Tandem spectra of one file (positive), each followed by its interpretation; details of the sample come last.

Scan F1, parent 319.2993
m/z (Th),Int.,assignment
93.0697,1,C7H9+
95.0854,13,C7H11+
97.1010,2,C7H13+
105.0698,1,C8H9+
107.0855,1,C8H11+
109.1012,11,C8H13+
111.1169,1,C8H15+
119.0856,1,C9H11+
121.1013,3,C9H13+
123.1169,9,C9H15+
133.1014,1,C10H13+
135.1170,4,C10H15+
137.1326,6,C10H17+
147.1169,1,C11H15+
149.1327,3,C11H17+
151.1483,4,C11H19+
161.1327,2,C12H17+
163.1483,1,C12H19+
165.1639,2,C12H21+
175.1484,2,C13H19+
179.1796,1,C13H23+
189.1642,1,C14H21+
191.1802,1,C14H23+
193.1956,1,C14H25+
203.1793,1,C15H23+
205.1952,1,C15H25+
207.2111,1,C15H27+
219.2105,1,C16H27+
221.1902,1,
221.2270,1,C16H29+
235.2062,2,C16H27O+
249.2216,2,
263.2371,2,C18H31O+
277.2522,1,
301.2893,12,C22H37+
319.2998,100,precursor
-> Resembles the [M+H-H2O]+ spectrum of FA 18:2 (m/z 263.2369); the precursor differs by +C4H8. Ion formula C22H39O+. Probably C4H8 more (longer chain); the site is not known. The link is tentative. Elutes at 728 s.

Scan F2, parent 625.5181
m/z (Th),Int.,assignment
91.0540,22,C7H7+
93.0697,17,C7H9+
95.0853,39,C7H11+
97.0644,5,C6H9O+
97.1010,17,C7H13+
105.0698,17,C8H9+
107.0854,16,C8H11+
109.1010,21,C8H13+
111.1167,6,C8H15+
117.0698,7,C9H9+
119.0855,27,C9H11+
121.1012,27,C9H13+
123.1167,10,C9H15+
129.0698,4,C10H9+
131.0854,10,C10H11+
133.1012,19,C10H13+
135.1169,24,C10H15+
137.1324,5,C10H17+
143.0855,4,
145.1012,6,C11H13+
147.1170,11,C11H15+
149.1326,12,C11H17+
157.1012,5,C12H13+
159.1168,4,
161.1326,6,C12H17+
163.1483,6,C12H19+
165.1639,4,
171.1169,7,C13H15+
175.1486,5,C13H19+
203.1796,21,C15H23+
247.2425,8,C18H31+
265.2526,15,C18H33O+
269.2271,6,C20H29+
339.2894,100,C21H39O3+
393.2998,10,C24H41O4+
625.5192,42,precursor
-> Ion formula C41H69O4+; adduct and structure open. Likely class: Glycerolipids. Elutes at 945 s.

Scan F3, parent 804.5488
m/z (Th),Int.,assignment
146.9819,39,C2H5NaO4P+
184.0734,4,
313.2739,7,C19H37O3+
489.2378,4,C25H39NaO6P+
599.5043,15,C39H67O4+
621.4853,100,
745.4783,18,C41H71NaO8P+
804.5517,5,precursor
-> Ion formula C44H80NNaO8P+; adduct and structure open. Likely class: Glycerophospholipids. Elutes at 1126 s.

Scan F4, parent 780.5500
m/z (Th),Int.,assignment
146.9818,58,C2H5NaO4P+
184.0733,23,
465.2376,3,
575.5031,31,C37H67O4+
597.4854,100,
721.4784,66,C39H71NaO8P+
780.5516,41,precursor
-> Likely formula C42H80NO8P ([M+Na]+, ion C42H80NNaO8P+). Likely class: Glycerophospholipids. Elutes at 1153 s.

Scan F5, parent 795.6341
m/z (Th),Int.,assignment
146.9819,12,C2H5NaO4P+
572.5770,2,
590.5881,2,
612.5687,100,
736.5623,43,C41H80NNaO6P+
795.6366,4,precursor
-> Likely formula C44H89N2O6P ([M+Na]+, ion C44H89N2NaO6P+). Likely class: Sphingolipids. Elutes at 1366 s.

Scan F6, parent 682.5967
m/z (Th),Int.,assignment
383.3016,53,
409.3313,100,C25H45O4+
411.3404,3,
577.5226,94,C40H67NO+•
665.6012,13,
-> Ion formula C41H80NO6+; adduct and structure open. Likely class: Glycerolipids. Elutes at 1487 s.

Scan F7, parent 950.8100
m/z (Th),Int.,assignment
91.0540,25,C7H7+
93.0696,23,C7H9+
95.0853,54,C7H11+
97.1010,14,C7H13+
105.0698,24,C8H9+
107.0855,21,C8H11+
109.1011,35,C8H13+
117.0698,13,C9H9+
119.0856,24,C9H11+
121.1012,39,C9H13+
123.1168,21,C9H15+
131.0856,20,C10H11+
133.1013,26,C10H13+
135.1169,32,C10H15+
137.1324,9,C10H17+
145.1012,16,C11H13+
147.1168,15,C11H15+
149.1325,19,C11H17+
159.1170,11,C12H15+
161.1327,16,C12H17+
163.1482,11,C12H19+
175.1482,13,C13H19+
203.1796,20,C15H23+
263.2367,20,C18H31O+
265.2529,25,C18H33O+
297.2581,10,C22H33+
315.2684,22,C22H35O+
337.2739,10,C21H37O3+
339.2899,19,C21H39O3+
575.5042,15,C37H67O4+
601.5191,100,C39H69O4+
603.5339,15,C39H71O4+
605.5419,10,
651.5354,80,C43H71O4+
653.5511,79,C43H73O4+
677.5497,10,C45H73O4+
-> Likely formula C61H104O6 ([M+NH4]+, ion C61H108NO6+). Likely class: Glycerolipids. Elutes at 1649 s.

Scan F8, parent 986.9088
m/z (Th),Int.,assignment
91.0538,2,
93.0699,4,
95.0852,26,C7H11+
97.1009,10,C7H13+
107.0852,3,
109.1010,17,C8H13+
111.1168,5,C8H15+
121.1011,10,C9H13+
123.1168,12,C9H15+
125.1321,2,
133.1008,3,
135.1167,8,C10H15+
137.1322,6,C10H17+
147.1171,2,
149.1326,7,C11H17+
151.1484,3,
153.1279,2,
161.1329,2,
163.1483,6,C12H19+
175.1474,3,
245.2270,4,C18H29+
247.2416,6,C18H31+
263.2366,14,C18H31O+
265.2526,15,C18H33O+
319.2645,2,
337.2752,2,
339.2886,3,
425.3986,6,C27H53O3+
601.5184,93,C39H69O4+
603.5346,6,C39H71O4+
685.6111,4,
687.6284,92,C45H83O4+
689.6436,100,C45H85O4+
713.6517,2,
-> Level 3: TG 60:3 | C63H116O6 | [M+NH4]+. Sum composition; the individual chains are not resolved. Elutes at 1803 s.

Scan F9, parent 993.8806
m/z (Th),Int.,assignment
95.0853,1,C7H11+
109.1011,1,C8H13+
265.2526,1,C18H33O+
603.5348,7,C39H71O4+
625.5165,9,C39H70NaO4+
687.6256,1,
689.6442,12,C45H85O4+
691.6609,1,C45H87O4+
709.6085,1,C45H82NaO4+
711.6266,13,
993.8810,100,precursor
-> Ion formula probably C63H118NaO6+. Elutes at 1849 s.

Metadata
Acquired on: LTQ Velos ETD
Run type: pooled QC
Method: LC-MS/MS lipidomics positive mode
Study: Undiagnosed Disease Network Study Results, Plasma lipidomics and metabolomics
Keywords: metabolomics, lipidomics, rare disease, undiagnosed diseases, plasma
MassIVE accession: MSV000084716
